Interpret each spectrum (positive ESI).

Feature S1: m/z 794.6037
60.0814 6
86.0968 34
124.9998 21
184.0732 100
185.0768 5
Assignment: ether phosphatidylcholine; PC O-38:5; C46H84NO7P; [M+H]+. Only the total of carbons and double bonds is known. tR 3.3 min.
Peak assignments: 60.0814 C3H10N+; 86.0968 C5H12N+; 124.9998 C2H6O4P+; 184.0732 C5H15NO4P+

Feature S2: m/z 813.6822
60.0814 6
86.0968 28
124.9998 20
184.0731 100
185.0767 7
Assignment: [M+H]+ of SM 42:2;O2, C47H93N2O6P (rule-based lipid annotation). tR 3.5 min.
Peak assignments: 60.0814 C3H10N+; 86.0968 C5H12N+; 124.9998 C2H6O4P+; 184.0731 C5H15NO4P+

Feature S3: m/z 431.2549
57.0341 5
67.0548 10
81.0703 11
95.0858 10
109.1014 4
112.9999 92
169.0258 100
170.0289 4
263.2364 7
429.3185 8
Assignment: The ion is C22H40O6P+. This ion alone may not settle the call. Confidence 0.91. tR 3.4 min.
Peak assignments: 57.0341 C3H5O+; 67.0548 C5H7+; 81.0703 C6H9+; 95.0858 C7H11+; 109.1014 C8H13+; 112.9999 CH6O4P+; 169.0258 C4H10O5P+; 263.2364 C18H31O+ (loss of C4H9O5P)

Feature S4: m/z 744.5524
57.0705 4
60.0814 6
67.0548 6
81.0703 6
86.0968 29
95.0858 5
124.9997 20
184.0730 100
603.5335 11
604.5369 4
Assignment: The ion is C41H79NO8P+. Likely class: Glycerophospholipids. Confidence 0.99. tR 3.3 min.
Peak assignments: 57.0705 C4H9+; 60.0814 C3H10N+; 67.0548 C5H7+; 81.0703 C6H9+; 86.0968 C5H12N+; 95.0858 C7H11+; 124.9997 C2H6O4P+; 184.0730 C5H15NO4P+; 603.5335 C39H71O4+ (loss of C2H8NO4P)

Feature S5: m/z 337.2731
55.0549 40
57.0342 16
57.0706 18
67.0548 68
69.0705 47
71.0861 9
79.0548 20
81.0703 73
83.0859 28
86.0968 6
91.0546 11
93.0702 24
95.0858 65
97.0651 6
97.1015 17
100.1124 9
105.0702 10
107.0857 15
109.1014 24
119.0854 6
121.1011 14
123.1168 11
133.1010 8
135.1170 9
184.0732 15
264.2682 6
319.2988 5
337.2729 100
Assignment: The ion is C21H37O3+. May be an in-source fragment. Confidence 1.00. tR 3.5 min.
Peak assignments: 55.0549 C4H7+; 57.0342 C3H5O+; 57.0706 C4H9+; 67.0548 C5H7+; 69.0705 C5H9+; 71.0861 C5H11+; 79.0548 C6H7+; 81.0703 C6H9+; 83.0859 C6H11+; 91.0546 C7H7+; 93.0702 C7H9+; 95.0858 C7H11+; 97.0651 C6H9O+; 97.1015 C7H13+; 105.0702 C8H9+; 107.0857 C8H11+; 109.1014 C8H13+; 119.0854 C9H11+; 121.1011 C9H13+; 123.1168 C9H15+; 133.1010 C10H13+; 135.1170 C10H15+; 337.2729 C21H37O3+ (precursor)

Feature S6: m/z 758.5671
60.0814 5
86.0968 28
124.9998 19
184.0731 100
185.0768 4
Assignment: [M+H]+ of PC 34:2, C42H80NO8P (rule-based lipid annotation). tR 3.5 min.
Peak assignments: 60.0814 C3H10N+; 86.0968 C5H12N+; 124.9998 C2H6O4P+; 184.0731 C5H15NO4P+

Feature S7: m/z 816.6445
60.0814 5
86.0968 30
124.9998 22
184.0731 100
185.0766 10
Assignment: [M+H]+ of PC 38:1, C46H90NO8P (rule-based lipid annotation). tR 3.5 min.
Peak assignments: 60.0814 C3H10N+; 86.0968 C5H12N+; 124.9998 C2H6O4P+; 184.0731 C5H15NO4P+

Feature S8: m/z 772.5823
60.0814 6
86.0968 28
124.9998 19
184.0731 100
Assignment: The ion is C43H83NO8P+. Likely class: Glycerophospholipids. Confidence 0.99. tR 3.4 min.
Peak assignments: 60.0814 C3H10N+; 86.0968 C5H12N+; 124.9998 C2H6O4P+; 184.0731 C5H15NO4P+

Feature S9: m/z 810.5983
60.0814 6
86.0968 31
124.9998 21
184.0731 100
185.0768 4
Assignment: phosphatidylcholine; PC 38:4; C46H84NO8P; [M+H]+. Only the total of carbons and double bonds is known. tR 3.4 min.
Peak assignments: 60.0814 C3H10N+; 86.0968 C5H12N+; 124.9998 C2H6O4P+; 184.0731 C5H15NO4P+

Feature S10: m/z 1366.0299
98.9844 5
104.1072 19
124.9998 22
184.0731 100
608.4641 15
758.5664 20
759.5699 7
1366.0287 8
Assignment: No annotation. tR 3.5 min.

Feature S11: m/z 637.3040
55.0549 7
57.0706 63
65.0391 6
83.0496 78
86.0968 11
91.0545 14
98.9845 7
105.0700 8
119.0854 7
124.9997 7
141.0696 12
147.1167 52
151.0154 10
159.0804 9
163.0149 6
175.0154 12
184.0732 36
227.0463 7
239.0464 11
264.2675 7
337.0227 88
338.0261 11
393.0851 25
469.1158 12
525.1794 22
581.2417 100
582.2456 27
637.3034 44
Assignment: Unassigned. tR 3.3 min.

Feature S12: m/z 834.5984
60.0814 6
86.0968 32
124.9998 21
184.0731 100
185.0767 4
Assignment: phosphatidylcholine; PC 40:6; C48H84NO8P; [M+H]+. tR 3.4 min.
Peak assignments: 60.0814 C3H10N+; 86.0968 C5H12N+; 124.9998 C2H6O4P+; 184.0731 C5H15NO4P+

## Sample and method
Species: Mus musculus
Mass spectrometer: Q Exactive Plus
Health: acute Chagas disease
Treatment: infected, carnitine
Time: 17 days after infection
Strain: C3H/HeJ
Material: oesophagus
Method: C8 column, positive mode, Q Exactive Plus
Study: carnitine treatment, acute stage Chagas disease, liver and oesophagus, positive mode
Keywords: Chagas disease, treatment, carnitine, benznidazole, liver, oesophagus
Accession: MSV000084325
